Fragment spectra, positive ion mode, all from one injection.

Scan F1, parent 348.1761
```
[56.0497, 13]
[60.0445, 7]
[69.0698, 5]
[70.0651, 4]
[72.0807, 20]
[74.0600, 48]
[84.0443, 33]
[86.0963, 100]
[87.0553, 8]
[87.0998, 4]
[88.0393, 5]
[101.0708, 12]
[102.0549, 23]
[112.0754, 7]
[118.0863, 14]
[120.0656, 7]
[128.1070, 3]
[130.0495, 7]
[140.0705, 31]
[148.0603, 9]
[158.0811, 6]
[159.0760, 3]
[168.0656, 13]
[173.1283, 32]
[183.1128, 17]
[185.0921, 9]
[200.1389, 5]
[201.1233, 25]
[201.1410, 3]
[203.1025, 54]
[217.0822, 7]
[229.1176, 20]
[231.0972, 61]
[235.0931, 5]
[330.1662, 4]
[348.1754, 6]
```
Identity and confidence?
Likely formula C14H25N3O7 ([M+H]+, ion C14H26N3O7+). It comes off at 1.6 min.
Assigned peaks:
- 56.0497 C3H6N+
- 60.0445 C2H6NO+
- 69.0698 C5H9+
- 72.0807 C4H10N+
- 74.0600 C3H8NO+
- 84.0443 C4H6NO+
- 86.0963 C5H12N+
- 87.0553 C3H7N2O+
- 88.0393 C3H6NO2+
- 101.0708 C4H9N2O+
- 102.0549 C4H8NO2+
- 112.0754 C6H10NO+
- 118.0863 C5H12NO2+
- 120.0656 C4H10NO3+
- 130.0495 C5H8NO3+
- 140.0705 C7H10NO2+
- 148.0603 C5H10NO4+
- 158.0811 C7H12NO3+
- 168.0656 C8H10NO3+
- 173.1283 C8H17N2O2+
- 183.1128 C9H15N2O2+
- 185.0921 C8H13N2O3+
- 200.1389 C9H18N3O2+
- 201.1233 C9H17N2O3+
- 203.1025 C8H15N2O4+
- 217.0822 C8H13N2O5+
- 229.1176 C10H17N2O4+
- 231.0972 C9H15N2O5+
- 235.0931 C8H15N2O6+
- 330.1662 C14H24N3O6+ (loss of H2O)
- 348.1754 C14H26N3O7+ precursor

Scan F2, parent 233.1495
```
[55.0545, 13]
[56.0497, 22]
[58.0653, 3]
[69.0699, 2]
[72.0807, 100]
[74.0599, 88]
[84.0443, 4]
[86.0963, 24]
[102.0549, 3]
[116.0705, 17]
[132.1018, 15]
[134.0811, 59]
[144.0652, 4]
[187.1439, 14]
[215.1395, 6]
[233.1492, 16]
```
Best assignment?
Likely formula C10H20N2O4 ([M+H]+, ion C10H21N2O4+). Likely class: Carboxylic acids and derivatives. It comes off at 1.6 min.
Assigned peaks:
- 55.0545 C4H7+
- 56.0497 C3H6N+
- 72.0807 C4H10N+
- 74.0599 C3H8NO+
- 84.0443 C4H6NO+
- 86.0963 C5H12N+
- 116.0705 C5H10NO2+
- 132.1018 C6H14NO2+
- 134.0811 C5H12NO3+ (loss of C5H9NO)
- 187.1439 C9H19N2O2+ (loss of CH2O2)
- 215.1395 C10H19N2O3+ (loss of H2O)
- 233.1492 C10H21N2O4+ precursor
Structure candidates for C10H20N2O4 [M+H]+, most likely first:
- COC(=O)C(NC(=O)C(N)C(C)C)C(C)O (in silico): 0.20
- other: 0.80

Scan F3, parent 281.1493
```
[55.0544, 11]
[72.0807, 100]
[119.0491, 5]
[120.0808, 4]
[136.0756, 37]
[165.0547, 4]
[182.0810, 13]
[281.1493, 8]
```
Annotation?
Putatively Val-Tyr (C14H20N2O4, [M+H]+): CC(C)C(N)C(=O)NC(Cc1ccc(O)cc1)C(=O)O. (Organic acids and derivatives / Carboxylic acids and derivatives). It comes off at 1.6 min.
Assigned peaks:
- 55.0544 C4H7+
- 72.0807 C4H10N+ valine immonium
- 119.0491 C8H7O+
- 136.0756 C8H10NO+ tyrosine immonium
- 165.0547 C9H9O3+ (piece *C(Cc1ccc(O)cc1)C(=O)O)
- 182.0810 C9H12NO3+ (piece *NC(Cc1ccc(O)cc1)C(=O)O)
- 281.1493 C14H21N2O4+ precursor

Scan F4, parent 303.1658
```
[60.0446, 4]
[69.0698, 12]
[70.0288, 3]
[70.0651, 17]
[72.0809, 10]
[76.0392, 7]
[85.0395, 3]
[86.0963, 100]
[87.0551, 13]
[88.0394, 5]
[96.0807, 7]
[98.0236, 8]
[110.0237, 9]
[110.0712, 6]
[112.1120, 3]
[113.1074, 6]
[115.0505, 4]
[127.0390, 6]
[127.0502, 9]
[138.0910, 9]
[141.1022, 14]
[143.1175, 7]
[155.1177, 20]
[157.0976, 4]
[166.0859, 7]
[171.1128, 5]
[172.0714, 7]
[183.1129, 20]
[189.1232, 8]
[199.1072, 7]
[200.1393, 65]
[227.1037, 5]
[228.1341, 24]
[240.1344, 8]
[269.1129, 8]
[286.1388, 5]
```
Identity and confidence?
Likely formula C12H22N4O5 ([M+H]+, ion C12H23N4O5+). It comes off at 1.6 min.
Assigned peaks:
- 69.0698 C5H9+
- 70.0651 C4H8N+
- 72.0809 C4H10N+
- 76.0392 C2H6NO2+
- 86.0963 C5H12N+
- 87.0551 C3H7N2O+
- 88.0394 C3H6NO2+
- 96.0807 C6H10N+
- 98.0236 C4H4NO2+
- 110.0237 C5H4NO2+
- 110.0712 C5H8N3+
- 113.1074 C6H13N2+
- 127.0390 C6H7O3+
- 127.0502 C5H7N2O2+
- 138.0910 C8H12NO+
- 141.1022 C7H13N2O+
- 143.1175 C7H15N2O+
- 155.1177 C8H15N2O+
- 166.0859 C9H12NO2+
- 171.1128 C8H15N2O2+
- 172.0714 C6H10N3O3+
- 183.1129 C9H15N2O2+
- 189.1232 C8H17N2O3+
- 199.1072 C9H15N2O3+
- 200.1393 C9H18N3O2+
- 228.1341 C10H18N3O3+ (loss of C2H5NO2)
- 240.1344 C11H18N3O3+ (loss of CH5NO2)
- 286.1388 C12H20N3O5+ (loss of NH3)
Structure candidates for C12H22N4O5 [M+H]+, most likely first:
- Asn-Ile-Gly, CCC(C)C(NC(=O)C(N)CC(N)=O)C(=O)NCC(=O)O: 0.07
- Asn-Leu-Gly, CC(C)CC(NC(=O)C(N)CC(N)=O)C(=O)NCC(=O)O: 0.03
- other: 0.90

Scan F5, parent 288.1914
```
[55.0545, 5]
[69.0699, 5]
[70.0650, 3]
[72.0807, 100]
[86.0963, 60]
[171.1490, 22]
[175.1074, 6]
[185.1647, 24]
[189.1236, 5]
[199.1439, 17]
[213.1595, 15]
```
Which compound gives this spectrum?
Likely formula C13H25N3O4 ([M+H]+, ion C13H26N3O4+). Likely class: Polypeptides. It comes off at 1.6 min.
Assigned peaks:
- 55.0545 C4H7+
- 69.0699 C5H9+
- 72.0807 C4H10N+
- 86.0963 C5H12N+
- 171.1490 C9H19N2O+
- 175.1074 C7H15N2O3+
- 185.1647 C10H21N2O+
- 189.1236 C8H17N2O3+ (loss of C5H9NO)
- 199.1439 C10H19N2O2+ (loss of C3H7NO2)
- 213.1595 C11H21N2O2+ (loss of C2H5NO2)
Structure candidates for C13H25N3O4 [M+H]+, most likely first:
- Val-Val-Ala, CC(NC(=O)C(NC(=O)C(N)C(C)C)C(C)C)C(=O)O: 0.27
- Val-Ala-Val, CC(NC(=O)C(N)C(C)C)C(=O)NC(C(=O)O)C(C)C: 0.07
- other: 0.66

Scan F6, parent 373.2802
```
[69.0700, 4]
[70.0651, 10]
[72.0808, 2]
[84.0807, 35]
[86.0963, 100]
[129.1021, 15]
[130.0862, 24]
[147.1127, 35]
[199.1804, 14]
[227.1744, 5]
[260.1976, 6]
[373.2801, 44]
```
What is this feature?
Level 2: isoleucylisoleucyllysine | C18H36N4O4 | [M+H]+ | CCC(C)C(N)C(=O)NC(C(=O)NC(CCCCN)C(=O)O)C(C)CC Stereochemistry is not determined. It comes off at 1.7 min.
Assigned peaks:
- 70.0651 C4H8N+
- 72.0808 C4H10N+
- 84.0807 C5H10N+
- 86.0963 C5H12N+
- 129.1021 C6H13N2O+
- 130.0862 C6H12NO2+
- 147.1127 C6H15N2O2+
- 199.1804 C11H23N2O+
- 227.1744 C12H23N2O2+
- 373.2801 C18H37N4O4+ precursor

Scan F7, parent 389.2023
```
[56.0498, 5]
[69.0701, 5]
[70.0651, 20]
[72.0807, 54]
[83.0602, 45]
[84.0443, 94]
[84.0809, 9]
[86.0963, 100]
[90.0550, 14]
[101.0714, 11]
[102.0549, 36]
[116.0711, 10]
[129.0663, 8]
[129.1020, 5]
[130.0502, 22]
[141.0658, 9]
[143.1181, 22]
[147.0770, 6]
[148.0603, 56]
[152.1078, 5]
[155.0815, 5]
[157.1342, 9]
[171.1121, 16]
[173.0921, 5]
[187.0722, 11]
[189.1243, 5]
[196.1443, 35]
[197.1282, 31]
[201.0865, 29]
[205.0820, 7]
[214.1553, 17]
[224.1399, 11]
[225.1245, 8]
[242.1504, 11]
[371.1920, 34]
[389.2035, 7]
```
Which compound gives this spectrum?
Likely formula C16H28N4O7 ([M+H]+, ion C16H29N4O7+). It comes off at 1.7 min.
Assigned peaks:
- 56.0498 C3H6N+
- 69.0701 C5H9+
- 70.0651 C4H8N+
- 72.0807 C4H10N+
- 83.0602 C4H7N2+
- 84.0443 C4H6NO+
- 84.0809 C5H10N+
- 86.0963 C5H12N+
- 90.0550 C3H8NO2+
- 101.0714 C4H9N2O+
- 102.0549 C4H8NO2+
- 116.0711 C5H10NO2+
- 129.0663 C5H9N2O2+
- 129.1020 C6H13N2O+
- 130.0502 C5H8NO3+
- 141.0658 C6H9N2O2+
- 143.1181 C7H15N2O+
- 147.0770 C5H11N2O3+
- 148.0603 C5H10NO4+
- 152.1078 C9H14NO+
- 155.0815 C7H11N2O2+
- 157.1342 C8H17N2O+
- 171.1121 C8H15N2O2+
- 173.0921 C7H13N2O3+
- 187.0722 C7H11N2O4+
- 196.1443 C10H18N3O+
- 197.1282 C10H17N2O2+
- 201.0865 C8H13N2O4+
- 205.0820 C7H13N2O5+
- 214.1553 C10H20N3O2+
- 224.1399 C11H18N3O2+
- 242.1504 C11H20N3O3+
- 371.1920 C16H27N4O6+ (loss of H2O)
- 389.2035 C16H29N4O7+ precursor

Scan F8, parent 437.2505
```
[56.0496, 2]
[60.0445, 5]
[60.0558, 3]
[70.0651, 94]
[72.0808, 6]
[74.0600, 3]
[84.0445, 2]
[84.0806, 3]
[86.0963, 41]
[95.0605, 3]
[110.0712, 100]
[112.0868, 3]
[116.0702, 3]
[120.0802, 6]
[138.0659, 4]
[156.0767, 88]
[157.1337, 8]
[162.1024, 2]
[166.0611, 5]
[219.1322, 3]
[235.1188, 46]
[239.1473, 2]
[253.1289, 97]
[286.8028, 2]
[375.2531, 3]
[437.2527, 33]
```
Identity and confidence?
Likely formula C20H32N6O5 ([M+H]+, ion C20H33N6O5+). Likely class: Polypeptides. It comes off at 1.7 min.
Assigned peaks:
- 60.0445 C2H6NO+
- 70.0651 C4H8N+
- 72.0808 C4H10N+
- 86.0963 C5H12N+
- 110.0712 C5H8N3+
- 120.0802 C8H10N+
- 138.0659 C6H8N3O+
- 156.0767 C6H10N3O2+
- 157.1337 C8H17N2O+
- 166.0611 C7H8N3O2+
- 235.1188 C11H15N4O2+
- 253.1289 C11H17N4O3+
- 437.2527 C20H33N6O5+ precursor
Structure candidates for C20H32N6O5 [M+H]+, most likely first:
- CCC(C)C(NC(=O)C(C)N)C(=O)N1CCCC1C(=O)NC(Cc1cnc[nH]1)C(=O)O (in silico): 0.08
- CC(C)CC(NC(=O)C(C)N)C(=O)N1CCCC1C(=O)NC(Cc1cnc[nH]1)C(=O)O (in silico): 0.07
- other: 0.85

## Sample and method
Source: Mus musculus
Acquired on: Q Exactive
Extract: 70% methanol
Genotype: Baat knockout
Material: duodenum
Data set: BAAT knockout mouse metabolome
Repository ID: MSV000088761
